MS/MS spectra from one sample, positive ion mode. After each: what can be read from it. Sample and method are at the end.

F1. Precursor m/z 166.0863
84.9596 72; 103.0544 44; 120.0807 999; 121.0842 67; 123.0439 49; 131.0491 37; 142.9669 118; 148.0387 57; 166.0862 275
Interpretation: Composition C9H12NO2+; not identified further. Likely class: Carboxylic acids and derivatives. Estimated probability 1.00. RT 0.5 min.
Peak assignments: 103.0544 C8H7+ loss of CH5NO2; 120.0807 C8H10N+ loss of CH2O2; 123.0439 C7H7O2+ loss of C2H5N; 166.0862 precursor

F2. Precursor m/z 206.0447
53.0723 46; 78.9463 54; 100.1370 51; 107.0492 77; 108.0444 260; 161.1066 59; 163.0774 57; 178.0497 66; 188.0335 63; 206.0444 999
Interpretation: Composition C10H8NO4+; not identified further. Estimated probability 0.93. RT 0.6 min.
Peak assignments: 107.0492 C7H7O+ loss of C3HNO3; 108.0444 C6H6NO+ loss of C4H2O3; 178.0497 C9H8NO3+ loss of CO; 188.0335 C10H6NO3+ loss of H2O; 206.0444 precursor
Possible structures for C10H7NO4 [M+H]+ (probability): 0.17 (8-hydroxy-4-oxo-1H-quinolin-2-yl) formate, O=COc1cc(=O)c2cccc(O)c2[nH]1; 0.11 3-methyl-2-oxopyrano[2,3-b]pyridine-6-carboxylic acid, Cc1cc2cc(C(=O)O)cnc2oc1=O; 0.08 8-hydroxy-4-methyl-1H-quinoline-2,5,6-trione, Cc1cc(=O)[nH]c2c1C(=O)C(=O)C=C2O; 0.07 8-hydroxy-4-oxoquinolizine-2-carboxylic acid, O=C(O)c1cc(=O)n2ccc(O)cc2c1; 0.57 something else

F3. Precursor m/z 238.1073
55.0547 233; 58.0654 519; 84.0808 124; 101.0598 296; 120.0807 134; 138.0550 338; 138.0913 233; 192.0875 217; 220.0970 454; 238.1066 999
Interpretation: Ion C12H16NO4+, likely [M+H]+ of C12H15NO4; structure open. Estimated probability 0.90. RT 0.5 min.
Peak assignments: 55.0547 C4H7+ loss of C8H9NO4; 58.0654 C3H8N+ loss of C9H8O4; 84.0808 C5H10N+ loss of C7H6O4; 101.0598 C5H9O2+ loss of C7H7NO2; 120.0807 C8H10N+ loss of C4H6O4; 138.0550 C7H8NO2+ loss of C5H8O2; 138.0913 C8H12NO+ loss of C4H4O3; 220.0970 C12H14NO3+ loss of H2O; 238.1066 precursor
Possible structures for C12H15NO4 [M+H]+ (probability): 0.15 4-(4-carboxybutylamino)benzoic acid, O=C(O)CCCCNc1ccc(C(=O)O)cc1; 0.85 something else

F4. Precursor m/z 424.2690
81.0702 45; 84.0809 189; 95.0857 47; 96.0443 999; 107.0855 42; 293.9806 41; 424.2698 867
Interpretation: Ion formula probably C23H38NO6+. Estimated probability 0.52. RT 4.3 min.
Peak assignments: 81.0702 C6H9+; 84.0809 C5H10N+; 95.0857 C7H11+; 96.0443 C5H6NO+; 107.0855 C8H11+; 424.2698 precursor

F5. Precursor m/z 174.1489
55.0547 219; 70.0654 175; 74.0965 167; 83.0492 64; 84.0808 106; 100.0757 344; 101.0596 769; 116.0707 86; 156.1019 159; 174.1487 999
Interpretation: Ion C9H20NO2+, likely [M+H]+ of C9H19NO2; structure open. Estimated probability 0.93. RT 0.5 min.
Peak assignments: 55.0547 C4H7+ loss of C5H13NO2; 70.0654 C4H8N+ loss of C5H12O2; 74.0965 C4H12N+ loss of C5H8O2; 83.0492 C5H7O+ loss of C4H13NO; 84.0808 C5H10N+ loss of C4H10O2; 100.0757 C5H10NO+ loss of C4H10O; 101.0596 C5H9O2+ loss of C4H11N; 116.0707 C5H10NO2+ loss of C4H10; 174.1487 precursor

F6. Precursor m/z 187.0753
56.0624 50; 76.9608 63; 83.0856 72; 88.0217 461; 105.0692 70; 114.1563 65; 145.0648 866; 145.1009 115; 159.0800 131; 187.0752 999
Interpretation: Composition C12H11O2+; not identified further. Estimated probability 0.99. RT 3.3 min.
Peak assignments: 105.0692 C8H9+ loss of C4H2O2; 145.0648 C10H9O+ loss of C2H2O; 159.0800 C11H11O+ loss of CO; 187.0752 precursor

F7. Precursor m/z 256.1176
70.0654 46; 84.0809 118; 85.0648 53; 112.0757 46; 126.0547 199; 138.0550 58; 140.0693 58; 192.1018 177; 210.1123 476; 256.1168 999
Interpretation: Ion C12H18NO5+, likely [M+H]+ of C12H17NO5; structure open. Likely class: Carboxylic acids and derivatives. Estimated probability 0.95. RT 0.5 min.
Peak assignments: 70.0654 C4H8N+ loss of C8H10O5; 84.0809 C5H10N+ loss of C7H8O5; 85.0648 C5H9O+ loss of C7H9NO4; 112.0757 C6H10NO+ loss of C6H8O4; 126.0547 C6H8NO2+ loss of C6H10O3; 138.0550 C7H8NO2+ loss of C5H10O3; 192.1018 C11H14NO2+ loss of CH2O2 + H2O; 210.1123 C11H16NO3+ loss of CH2O2; 256.1168 precursor

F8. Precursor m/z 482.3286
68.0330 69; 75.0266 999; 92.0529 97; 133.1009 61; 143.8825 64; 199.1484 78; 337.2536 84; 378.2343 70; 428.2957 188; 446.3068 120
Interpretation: Composition C27H48NO4S+; not identified further. Likely class: Steroids and steroid derivatives. Estimated probability 1.00. RT 4.6 min.
Peak assignments: 75.0266 C3H7S+; 92.0529 C3H10NS+; 133.1009 C10H13+; 199.1484 C15H19+; 337.2536 C24H33O+ loss of C3H15NO3S

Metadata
Organism: Rattus
Mass spectrometer: Q Exactive
Preparation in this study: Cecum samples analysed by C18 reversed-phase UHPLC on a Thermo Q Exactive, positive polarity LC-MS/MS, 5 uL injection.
Material: cecum
Method: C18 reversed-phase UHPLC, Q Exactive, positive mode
Project: SEED - Rat Cecum
MassIVE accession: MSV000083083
